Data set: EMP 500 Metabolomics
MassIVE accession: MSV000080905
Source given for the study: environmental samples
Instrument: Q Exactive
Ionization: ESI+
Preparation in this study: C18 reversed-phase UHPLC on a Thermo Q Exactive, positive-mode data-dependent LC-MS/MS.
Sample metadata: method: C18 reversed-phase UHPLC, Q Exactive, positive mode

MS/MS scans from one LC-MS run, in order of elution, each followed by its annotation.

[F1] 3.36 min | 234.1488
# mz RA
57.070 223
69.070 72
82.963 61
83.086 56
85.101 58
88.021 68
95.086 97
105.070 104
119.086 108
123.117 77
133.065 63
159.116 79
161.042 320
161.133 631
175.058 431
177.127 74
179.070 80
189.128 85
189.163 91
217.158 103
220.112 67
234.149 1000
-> Ion formula C14H20NO2+; adduct and structure open.
Annotated peaks: 234.149 precursor | 189.128 C13H17O+ (CH3NO lost) | 177.127 C12H17O+ (C2H3NO lost) | 161.133 C12H17+ (C2H3NO2 lost) | 133.065 C9H9O+ | 123.117 C9H15+ | 119.086 C9H11+ | 105.070 C8H9+ | 95.086 C7H11+ | 85.101 C6H13+ | 83.086 C6H11+ | 69.070 C5H9+ | 57.070 C4H9+

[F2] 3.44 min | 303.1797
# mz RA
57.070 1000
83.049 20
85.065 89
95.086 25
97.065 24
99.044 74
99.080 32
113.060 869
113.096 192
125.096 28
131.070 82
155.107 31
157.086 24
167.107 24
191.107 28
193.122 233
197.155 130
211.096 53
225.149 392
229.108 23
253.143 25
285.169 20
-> Likely formula C15H26O6 ([M+H]+, ion C15H27O6+).
Annotated peaks: 225.149 C13H21O3+ (C2H6O3 lost) | 197.155 C12H21O2+ | 193.122 C12H17O2+ | 131.070 C6H11O3+ | 113.096 C7H13O+ | 113.060 C6H9O2+ | 99.044 C5H7O2+ | 85.065 C5H9O+ | 57.070 C4H9+

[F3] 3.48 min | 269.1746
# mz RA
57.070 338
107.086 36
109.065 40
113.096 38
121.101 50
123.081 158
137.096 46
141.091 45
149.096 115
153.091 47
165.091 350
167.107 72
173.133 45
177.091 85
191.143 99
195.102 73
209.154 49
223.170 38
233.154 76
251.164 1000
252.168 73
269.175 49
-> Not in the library, but it fragments like 2-((1S)-1-Hydroxypentyl)-4-methoxy-2,3-dihydropyran-6-one (CCCCC(O)C1CC(OC)=CC(=O)O1) offset by +54.0470 = +C4H6. Formula C15H24O4, [M+H]+. The scaffold is a hypothesis.
Annotated peaks: 269.175 precursor | 251.164 C15H23O3+ (H2O lost) | 233.154 C15H21O2+ (2 H2O lost) | 223.170 C14H23O2+ (CH2O2 lost) | 209.154 C13H21O2+ (C2H4O2 lost) | 195.102 C11H15O3+ (C4H10O lost) | 191.143 C13H19O+ (C2H6O3 lost) | 173.133 C13H17+ (C2H8O4 lost) | 167.107 C10H15O2+ | 165.091 C10H13O2+ | 149.096 C10H13O+ | 141.091 C8H13O2+ | 137.096 C9H13O+ | 123.081 C8H11O+ | 121.101 C9H13+ | 109.065 C7H9O+ | 57.070 C4H9+

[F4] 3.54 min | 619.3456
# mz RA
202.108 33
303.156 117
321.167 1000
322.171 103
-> Ion formula C32H52NaO10+; adduct and structure open.
Annotated peaks: 321.167 C16H26NaO5+ | 303.156 C16H24NaO4+

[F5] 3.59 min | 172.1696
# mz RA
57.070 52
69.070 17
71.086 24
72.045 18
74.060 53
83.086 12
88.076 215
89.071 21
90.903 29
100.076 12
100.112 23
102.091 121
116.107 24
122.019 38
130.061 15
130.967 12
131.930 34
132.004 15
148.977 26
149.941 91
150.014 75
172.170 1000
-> Likely formula C10H21NO ([M+H]+, ion C10H22NO+).
Chance of each structure for C10H21NO [M+H]+: 48% Decanamide, CCCCCCCCCC(N)=O | 52% other
Annotated peaks: 172.170 precursor | 116.107 C6H14NO+ (C4H8 lost) | 102.091 C5H12NO+ (C5H10 lost) | 100.112 C6H14N+ (C4H8O lost) | 100.076 C5H10NO+ (C5H12 lost) | 88.076 C4H10NO+ (C6H12 lost) | 83.086 C6H11+ (C4H11NO lost) | 74.060 C3H8NO+ (C7H14 lost) | 72.045 C3H6NO+ | 71.086 C5H11+ | 69.070 C5H9+ | 57.070 C4H9+

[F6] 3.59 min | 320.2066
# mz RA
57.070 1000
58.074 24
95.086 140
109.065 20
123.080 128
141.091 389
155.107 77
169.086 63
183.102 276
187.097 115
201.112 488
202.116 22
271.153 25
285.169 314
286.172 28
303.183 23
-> Likely formula C15H26O6 ([M+NH4]+, ion C15H30NO6+).
Annotated peaks: 285.169 C15H25O5+ (H2O + NH3 lost) | 201.112 C10H17O4+ | 187.097 C9H15O4+ | 169.086 C9H13O3+ | 155.107 C9H15O2+ | 141.091 C8H13O2+ | 123.080 C8H11O+ | 95.086 C7H11+ | 57.070 C4H9+

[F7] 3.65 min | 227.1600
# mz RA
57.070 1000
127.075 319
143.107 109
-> Unassigned.

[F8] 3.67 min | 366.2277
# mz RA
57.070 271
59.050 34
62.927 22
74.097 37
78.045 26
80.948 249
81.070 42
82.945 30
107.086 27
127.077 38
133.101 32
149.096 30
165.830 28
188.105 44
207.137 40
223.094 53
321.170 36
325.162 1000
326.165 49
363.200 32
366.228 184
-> No annotation.

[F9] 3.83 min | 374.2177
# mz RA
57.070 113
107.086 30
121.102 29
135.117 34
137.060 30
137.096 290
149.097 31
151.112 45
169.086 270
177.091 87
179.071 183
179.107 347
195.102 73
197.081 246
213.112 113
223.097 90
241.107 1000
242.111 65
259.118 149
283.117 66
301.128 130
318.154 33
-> Likely formula C18H28O7 ([M+NH4]+, ion C18H32NO7+).
Annotated peaks: 301.128 C14H21O7+ (C4H11N lost) | 259.118 C12H19O6+ | 241.107 C12H17O5+ | 213.112 C11H17O4+ | 197.081 C10H13O4+ | 195.102 C11H15O3+ | 179.107 C11H15O2+ | 179.071 C10H11O3+ | 177.091 C11H13O2+ | 169.086 C9H13O3+ | 151.112 C10H15O+ | 137.096 C9H13O+ | 57.070 C4H9+

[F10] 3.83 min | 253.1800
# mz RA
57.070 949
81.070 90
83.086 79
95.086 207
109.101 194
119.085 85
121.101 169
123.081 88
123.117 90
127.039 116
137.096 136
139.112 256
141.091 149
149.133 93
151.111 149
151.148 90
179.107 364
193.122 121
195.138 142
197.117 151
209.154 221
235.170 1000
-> Unknown.

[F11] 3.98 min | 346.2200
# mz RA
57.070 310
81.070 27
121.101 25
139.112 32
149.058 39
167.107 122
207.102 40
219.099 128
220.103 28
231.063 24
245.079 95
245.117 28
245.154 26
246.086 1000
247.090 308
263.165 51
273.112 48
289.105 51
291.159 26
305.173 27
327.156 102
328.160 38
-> Unassigned.

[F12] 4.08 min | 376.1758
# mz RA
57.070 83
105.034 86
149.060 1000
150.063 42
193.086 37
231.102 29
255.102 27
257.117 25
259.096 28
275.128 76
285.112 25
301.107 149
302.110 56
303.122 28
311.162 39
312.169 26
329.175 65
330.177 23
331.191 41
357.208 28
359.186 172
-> Ion formula C20H26NO6+; adduct and structure open.
Chance of each structure for C20H22O6 [M+NH4]+: 16% Triethylene glycol dibenzoate, O=C(OCCOCCOCCOC(=O)c1ccccc1)c1ccccc1 | 84% other
Annotated peaks: 301.107 C17H17O5+ (C3H9NO lost) | 275.128 C16H19O4+ | 149.060 C9H9O2+ | 105.034 C7H5O+ | 57.070 C4H9+

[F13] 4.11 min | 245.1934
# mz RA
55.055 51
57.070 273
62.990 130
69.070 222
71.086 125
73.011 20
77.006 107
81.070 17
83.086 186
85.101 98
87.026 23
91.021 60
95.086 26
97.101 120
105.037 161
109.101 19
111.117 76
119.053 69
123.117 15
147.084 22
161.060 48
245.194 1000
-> Likely formula C14H28OS ([M+H]+, ion C14H29OS+).
Annotated peaks: 245.194 precursor | 147.084 C7H15OS+ (C7H14 lost) | 123.117 C9H15+ | 119.053 C5H11OS+ | 111.117 C8H15+ | 109.101 C8H13+ | 105.037 C4H9OS+ | 97.101 C7H13+ | 95.086 C7H11+ | 91.021 C3H7OS+ | 87.026 C4H7S+ | 85.101 C6H13+ | 83.086 C6H11+ | 81.070 C6H9+ | 77.006 C2H5OS+ | 73.011 C3H5S+ | 71.086 C5H11+ | 69.070 C5H9+ | 62.990 CH3OS+ | 57.070 C4H9+ | 55.055 C4H7+

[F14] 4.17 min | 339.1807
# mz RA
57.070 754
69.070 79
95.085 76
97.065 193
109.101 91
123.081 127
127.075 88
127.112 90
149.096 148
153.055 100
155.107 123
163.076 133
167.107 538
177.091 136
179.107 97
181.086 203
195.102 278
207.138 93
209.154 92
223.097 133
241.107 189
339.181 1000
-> Ion formula C18H27O6+; adduct and structure open.
Annotated peaks: 339.181 precursor | 241.107 C12H17O5+ (C6H10O lost) | 223.097 C12H15O4+ | 209.154 C13H21O2+ | 207.138 C13H19O2+ | 195.102 C11H15O3+ | 181.086 C10H13O3+ | 179.107 C11H15O2+ | 177.091 C11H13O2+ | 167.107 C10H15O2+ | 163.076 C10H11O2+ | 155.107 C9H15O2+ | 153.055 C8H9O3+ | 149.096 C10H13O+ | 127.112 C8H15O+ | 127.075 C7H11O2+ | 123.081 C8H11O+ | 109.101 C8H13+ | 97.065 C6H9O+ | 95.085 C7H11+ | 69.070 C5H9+ | 57.070 C4H9+

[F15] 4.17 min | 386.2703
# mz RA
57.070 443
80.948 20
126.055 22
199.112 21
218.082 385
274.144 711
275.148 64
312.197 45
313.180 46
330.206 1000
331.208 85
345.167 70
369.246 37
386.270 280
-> Likely formula C24H35NO3 ([M+H]+, ion C24H36NO3+).
Annotated peaks: 386.270 precursor | 330.206 C20H28NO3+ (C4H8 lost) | 313.180 C20H25O3+ (C4H11N lost) | 312.197 C20H26NO2+ (C4H10O lost) | 274.144 C16H20NO3+ | 218.082 C12H12NO3+ | 57.070 C4H9+

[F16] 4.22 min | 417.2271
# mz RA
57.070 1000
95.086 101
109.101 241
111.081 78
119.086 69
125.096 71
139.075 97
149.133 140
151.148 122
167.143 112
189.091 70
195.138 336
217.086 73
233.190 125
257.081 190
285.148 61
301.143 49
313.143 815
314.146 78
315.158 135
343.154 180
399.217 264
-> Ion formula C24H33O6+; adduct and structure open.
Annotated peaks: 399.217 C24H31O5+ (H2O lost) | 343.154 C20H23O5+ (C4H10O lost) | 315.158 C19H23O4+ | 313.143 C19H21O4+ | 301.143 C18H21O4+ | 285.148 C18H21O3+ | 257.081 C15H13O4+ | 233.190 C16H25O+ | 217.086 C13H13O3+ | 195.138 C12H19O2+ | 189.091 C12H13O2+ | 167.143 C11H19O+ | 151.148 C11H19+ | 149.133 C11H17+ | 139.075 C8H11O2+ | 125.096 C8H13O+ | 119.086 C9H11+ | 111.081 C7H11O+ | 109.101 C8H13+ | 95.086 C7H11+ | 57.070 C4H9+

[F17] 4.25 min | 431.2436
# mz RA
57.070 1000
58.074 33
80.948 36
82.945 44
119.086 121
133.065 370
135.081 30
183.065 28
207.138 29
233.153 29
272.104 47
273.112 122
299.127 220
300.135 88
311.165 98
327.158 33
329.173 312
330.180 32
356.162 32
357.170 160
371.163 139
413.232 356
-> Ion formula C25H35O6+; adduct and structure open.
Annotated peaks: 413.232 C25H33O5+ (H2O lost) | 357.170 C21H25O5+ (C4H10O lost) | 329.173 C20H25O4+ | 311.165 C20H23O3+ | 299.127 C18H19O4+ | 273.112 C16H17O4+ | 133.065 C9H9O+ | 119.086 C9H11+ | 57.070 C4H9+

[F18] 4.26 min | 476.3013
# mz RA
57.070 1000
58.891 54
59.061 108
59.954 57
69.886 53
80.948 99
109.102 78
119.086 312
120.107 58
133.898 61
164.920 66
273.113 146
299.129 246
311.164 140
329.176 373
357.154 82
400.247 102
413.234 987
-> Likely formula C27H38O6 ([M+NH4]+, ion C27H42NO6+). Class: Benzene and substituted derivatives.
Annotated peaks: 413.234 C25H33O5+ (C2H9NO lost) | 400.247 C24H34NO4+ (C3H8O2 lost) | 329.176 C20H25O4+ | 273.113 C16H17O4+ | 119.086 C9H11+ | 109.102 C8H13+ | 57.070 C4H9+

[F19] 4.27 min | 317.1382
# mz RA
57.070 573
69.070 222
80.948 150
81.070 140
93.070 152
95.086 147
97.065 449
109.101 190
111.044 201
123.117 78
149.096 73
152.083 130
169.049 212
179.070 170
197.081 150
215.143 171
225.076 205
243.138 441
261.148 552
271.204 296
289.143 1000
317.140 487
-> Ion formula C18H21O5+; adduct and structure open.
Annotated peaks: 317.140 precursor | 289.143 C17H21O4+ (CO lost) | 261.148 C16H21O3+ (C2O2 lost) | 243.138 C16H19O2+ (C2H2O3 lost) | 225.076 C11H13O5+ (C7H8 lost) | 215.143 C15H19O+ | 197.081 C10H13O4+ | 179.070 C10H11O3+ | 169.049 C8H9O4+ | 152.083 C9H12O2+• | 149.096 C10H13O+ | 123.117 C9H15+ | 111.044 C6H7O2+ | 109.101 C8H13+ | 97.065 C6H9O+ | 95.086 C7H11+ | 93.070 C7H9+ | 81.070 C6H9+ | 69.070 C5H9+ | 57.070 C4H9+

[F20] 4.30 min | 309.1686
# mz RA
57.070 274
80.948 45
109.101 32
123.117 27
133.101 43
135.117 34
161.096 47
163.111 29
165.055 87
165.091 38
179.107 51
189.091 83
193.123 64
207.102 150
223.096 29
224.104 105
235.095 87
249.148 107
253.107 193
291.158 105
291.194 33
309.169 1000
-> Ion formula C17H25O5+; adduct and structure open. Possibly formed in the source.
Annotated peaks: 309.169 precursor | 291.158 C17H23O4+ (H2O lost) | 253.107 C13H17O5+ (C4H8 lost) | 249.148 C15H21O3+ (C2H4O2 lost) | 224.104 C12H16O4+• | 223.096 C12H15O4+ (C5H10O lost) | 207.102 C12H15O3+ | 193.123 C12H17O2+ | 189.091 C12H13O2+ | 179.107 C11H15O2+ | 165.091 C10H13O2+ | 165.055 C9H9O3+ | 163.111 C11H15O+ | 161.096 C11H13O+ | 135.117 C10H15+ | 133.101 C10H13+ | 123.117 C9H15+ | 109.101 C8H13+ | 57.070 C4H9+
